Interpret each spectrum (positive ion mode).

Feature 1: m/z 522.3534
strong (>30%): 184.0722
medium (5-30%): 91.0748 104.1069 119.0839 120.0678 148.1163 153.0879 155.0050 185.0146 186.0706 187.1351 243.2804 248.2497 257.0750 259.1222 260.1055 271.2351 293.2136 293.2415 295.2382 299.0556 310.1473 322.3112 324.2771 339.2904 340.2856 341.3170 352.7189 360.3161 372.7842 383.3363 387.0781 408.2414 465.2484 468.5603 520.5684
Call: Peaks explained: 341.3170 C25H41+, 340.2856 C20H38NO3+, 322.3112 C21H40NO+, 295.2382 C15H36O3P+, 104.1069 C5H14NO+, 91.0748 C4H11O2+. LPC 18:1, C26H52NO7P, [M+H]+; lysophosphatidylcholine by its class-specific fragments. It comes off at 7.0 min.

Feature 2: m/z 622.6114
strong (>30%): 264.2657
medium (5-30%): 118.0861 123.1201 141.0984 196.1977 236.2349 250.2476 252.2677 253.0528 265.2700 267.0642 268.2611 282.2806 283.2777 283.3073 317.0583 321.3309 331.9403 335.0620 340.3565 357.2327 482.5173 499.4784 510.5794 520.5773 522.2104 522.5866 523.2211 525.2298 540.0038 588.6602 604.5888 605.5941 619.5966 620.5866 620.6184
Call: Fragments are those of a ceramide. Mass fits Cer 18:1;O2/22:0, C40H79NO3, as [M+H]+. It comes off at 10.8 min.

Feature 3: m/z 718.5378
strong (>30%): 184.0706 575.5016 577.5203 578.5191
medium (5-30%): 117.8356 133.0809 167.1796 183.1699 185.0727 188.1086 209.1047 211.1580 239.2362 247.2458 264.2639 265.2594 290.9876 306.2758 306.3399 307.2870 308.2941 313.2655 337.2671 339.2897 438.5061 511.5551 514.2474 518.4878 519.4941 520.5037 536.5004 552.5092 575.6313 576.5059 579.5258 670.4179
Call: The ion is C39H77NO8P+. Likely class: Glycerophospholipids. (p = 0.99). It comes off at 10.2 min.

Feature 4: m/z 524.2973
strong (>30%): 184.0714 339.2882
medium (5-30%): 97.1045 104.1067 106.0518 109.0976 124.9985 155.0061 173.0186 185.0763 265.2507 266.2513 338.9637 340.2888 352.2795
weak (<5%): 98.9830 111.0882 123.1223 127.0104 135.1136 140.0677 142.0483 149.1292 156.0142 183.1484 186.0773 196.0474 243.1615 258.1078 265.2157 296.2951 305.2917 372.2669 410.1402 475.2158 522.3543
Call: Lipid LPS 18:1 (C24H46NO9P, [M+H]+); chains and positions are not fixed. (p = 0.94). It comes off at 6.8 min.

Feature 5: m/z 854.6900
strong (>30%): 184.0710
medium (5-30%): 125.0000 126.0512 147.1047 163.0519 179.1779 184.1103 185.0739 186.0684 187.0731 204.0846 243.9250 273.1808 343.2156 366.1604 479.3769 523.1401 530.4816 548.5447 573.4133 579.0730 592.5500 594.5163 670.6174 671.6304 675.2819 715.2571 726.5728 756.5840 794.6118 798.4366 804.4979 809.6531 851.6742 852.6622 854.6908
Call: Peaks explained: 756.5840 C43H83NO7P+, 671.6304 C45H83O3+, 594.5163 C33H73NO5P+, 179.1779 C13H23+, 163.0519 C6H12O3P+, 125.0000 C2H6O4P+. ether phosphatidylcholine; PC O-42:3; C50H96NO7P; [M+H]+. It comes off at 7.7 min.

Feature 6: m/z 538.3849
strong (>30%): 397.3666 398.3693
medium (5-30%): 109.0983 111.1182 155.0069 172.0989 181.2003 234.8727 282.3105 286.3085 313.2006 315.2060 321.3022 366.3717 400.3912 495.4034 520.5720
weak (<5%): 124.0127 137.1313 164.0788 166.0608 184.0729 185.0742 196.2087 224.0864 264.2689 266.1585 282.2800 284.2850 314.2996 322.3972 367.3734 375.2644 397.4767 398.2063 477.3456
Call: LPE 22:0, C27H56NO7P, [M+H]+; lysophosphatidylethanolamine by its class-specific fragments. It comes off at 8.5 min.

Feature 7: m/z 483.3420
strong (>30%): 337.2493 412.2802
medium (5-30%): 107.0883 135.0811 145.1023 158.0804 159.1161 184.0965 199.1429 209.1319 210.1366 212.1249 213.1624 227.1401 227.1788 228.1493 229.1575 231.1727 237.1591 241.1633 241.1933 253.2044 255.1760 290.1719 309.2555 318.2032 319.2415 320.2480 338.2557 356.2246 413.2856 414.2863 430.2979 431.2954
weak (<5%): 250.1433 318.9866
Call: Peaks explained: 319.2415 C24H31+, 209.1319 C16H17+, 158.0804 C7H12NO3+. [M+NH4]+ of C26H43NO6. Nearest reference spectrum glycocholic acid, CC(CCC(=O)NCC(=O)O)C1CCC2C3C(O)CC4CC(O)CCC4(C)C3CC(O)C12C; the fit is partial, so an isomer is as likely. Compound class: Steroids and steroid derivatives. It comes off at 5.3 min.

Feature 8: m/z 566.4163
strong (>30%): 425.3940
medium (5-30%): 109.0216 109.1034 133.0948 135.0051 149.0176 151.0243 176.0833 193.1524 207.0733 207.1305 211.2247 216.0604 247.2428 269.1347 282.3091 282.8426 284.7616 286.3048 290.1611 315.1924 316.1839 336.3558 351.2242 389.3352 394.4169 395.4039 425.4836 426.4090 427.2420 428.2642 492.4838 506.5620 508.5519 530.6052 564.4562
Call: Main product ions: 315.1924 C13H32O6P+, 247.2428 C18H31+. [M+H]+ of LPE 24:0, C29H60NO7P (rule-based lipid annotation). Branching and the place of the chain on the backbone are not determined. It comes off at 9.6 min.

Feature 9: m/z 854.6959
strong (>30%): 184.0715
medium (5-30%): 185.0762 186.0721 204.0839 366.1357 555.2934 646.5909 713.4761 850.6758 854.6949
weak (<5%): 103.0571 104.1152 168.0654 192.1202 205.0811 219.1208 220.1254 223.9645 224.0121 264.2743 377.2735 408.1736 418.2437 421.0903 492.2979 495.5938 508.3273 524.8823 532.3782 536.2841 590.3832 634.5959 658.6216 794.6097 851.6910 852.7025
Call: ether phosphatidylcholine; PC O-42:3; C50H96NO7P; [M+H]+. It comes off at 8.2 min.

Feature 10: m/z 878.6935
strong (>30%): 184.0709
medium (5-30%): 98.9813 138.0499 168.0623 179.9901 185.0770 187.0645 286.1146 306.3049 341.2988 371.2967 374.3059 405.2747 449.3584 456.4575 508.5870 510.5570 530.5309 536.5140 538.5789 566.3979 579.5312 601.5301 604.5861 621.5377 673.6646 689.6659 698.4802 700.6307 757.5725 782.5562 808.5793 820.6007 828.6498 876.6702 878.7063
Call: Peaks explained: 579.5312 C37H71O4+, 566.3979 C32H57NO5P+, 530.5309 C36H68NO+, 510.5570 C34H72NO+. ether phosphatidylcholine; PC O-44:5; C52H96NO7P; [M+H]+. It comes off at 9.1 min.

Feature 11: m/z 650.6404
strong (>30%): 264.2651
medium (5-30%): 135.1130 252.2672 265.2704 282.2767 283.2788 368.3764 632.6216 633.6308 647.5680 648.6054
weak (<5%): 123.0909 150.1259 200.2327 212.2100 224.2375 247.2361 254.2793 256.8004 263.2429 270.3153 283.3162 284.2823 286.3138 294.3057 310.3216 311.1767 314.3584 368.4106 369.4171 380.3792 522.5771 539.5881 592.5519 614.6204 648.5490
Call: Assigned ions: 282.2767 C18H36NO+, 252.2672 C17H34N+, 224.2375 C15H30N+. ceramide; Cer 18:1;O2/24:0; C42H83NO3; [M+H]+. Double-bond positions are not determined. It comes off at 12.7 min.

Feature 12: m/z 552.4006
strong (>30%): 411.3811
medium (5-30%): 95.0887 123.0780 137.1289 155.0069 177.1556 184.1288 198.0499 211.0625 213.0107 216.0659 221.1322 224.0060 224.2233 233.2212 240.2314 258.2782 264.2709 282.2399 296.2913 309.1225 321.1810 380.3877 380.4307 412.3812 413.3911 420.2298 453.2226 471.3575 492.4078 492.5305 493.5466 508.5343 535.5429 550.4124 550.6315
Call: LPE 23:0, C28H58NO7P, [M+H]+; lysophosphatidylethanolamine by its class-specific fragments. It comes off at 9.1 min.

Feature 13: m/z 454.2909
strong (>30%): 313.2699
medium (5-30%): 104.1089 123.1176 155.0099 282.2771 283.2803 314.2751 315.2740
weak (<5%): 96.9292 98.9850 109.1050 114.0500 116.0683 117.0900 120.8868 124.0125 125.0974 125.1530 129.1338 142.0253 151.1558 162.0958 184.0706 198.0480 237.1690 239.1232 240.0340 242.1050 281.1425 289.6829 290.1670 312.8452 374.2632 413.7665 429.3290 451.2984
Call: Fragments are those of a lysophosphatidylethanolamine. Mass fits LPE 16:0, C21H44NO7P, as [M+H]+. It comes off at 6.7 min.

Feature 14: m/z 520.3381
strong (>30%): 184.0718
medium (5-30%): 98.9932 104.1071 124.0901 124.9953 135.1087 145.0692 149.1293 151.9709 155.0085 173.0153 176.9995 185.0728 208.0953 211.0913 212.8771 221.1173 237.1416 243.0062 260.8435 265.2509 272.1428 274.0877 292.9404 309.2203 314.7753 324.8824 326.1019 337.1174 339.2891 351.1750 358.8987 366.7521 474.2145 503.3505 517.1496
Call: Main product ions: 339.2891 C21H39O3+, 265.2509 C18H33O+, 221.1173 C13H17O3+, 208.0953 C11H14NO3+, 104.1071 C5H14NO+. Level 3: LPC 18:2 | C26H50NO7P | [M+H]+. It comes off at 6.3 min.

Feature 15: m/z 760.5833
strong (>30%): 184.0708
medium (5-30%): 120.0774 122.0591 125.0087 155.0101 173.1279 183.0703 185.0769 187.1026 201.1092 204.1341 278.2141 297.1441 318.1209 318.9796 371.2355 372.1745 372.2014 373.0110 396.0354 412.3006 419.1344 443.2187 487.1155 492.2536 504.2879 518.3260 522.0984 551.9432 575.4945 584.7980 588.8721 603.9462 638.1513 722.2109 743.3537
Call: phosphatidylcholine; PC 34:1; C42H82NO8P; [M+H]+. It comes off at 5.0 min.

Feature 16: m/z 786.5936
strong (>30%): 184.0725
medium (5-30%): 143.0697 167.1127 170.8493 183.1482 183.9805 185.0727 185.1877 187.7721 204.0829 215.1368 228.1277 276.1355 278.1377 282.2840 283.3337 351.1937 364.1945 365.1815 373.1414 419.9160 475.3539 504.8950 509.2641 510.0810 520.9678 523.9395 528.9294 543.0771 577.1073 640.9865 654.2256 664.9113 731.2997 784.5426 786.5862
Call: Main product ions: 475.3539 C26H52O5P+, 283.3337 C20H43+, 278.1377 C15H20NO4+, 143.0697 C7H11O3+. phosphatidylcholine; PC 36:2; C44H84NO8P; [M+H]+. It comes off at 5.2 min.

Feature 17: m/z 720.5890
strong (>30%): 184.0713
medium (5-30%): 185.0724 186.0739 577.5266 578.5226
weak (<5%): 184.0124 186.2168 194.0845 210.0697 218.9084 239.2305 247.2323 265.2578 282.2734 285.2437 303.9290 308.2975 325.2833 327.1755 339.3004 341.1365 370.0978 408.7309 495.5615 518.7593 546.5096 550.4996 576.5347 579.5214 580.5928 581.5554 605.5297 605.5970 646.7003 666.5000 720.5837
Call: ether phosphatidylcholine; PC O-32:0; C40H82NO7P; [M+H]+. Only the total of carbons and double bonds is known. It comes off at 13.2 min.

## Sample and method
Species: Homo sapiens
MS platform: maXis
Study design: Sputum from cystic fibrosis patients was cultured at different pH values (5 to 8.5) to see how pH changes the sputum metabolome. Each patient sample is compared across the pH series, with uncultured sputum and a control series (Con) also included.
Run details: clinical group: cystic fibrosis; material: cystic fibrosis sputum; dose: pH 8; treatment: culture in medium at set pH
Project: WinCF pH Experiment Dec 2015
Repository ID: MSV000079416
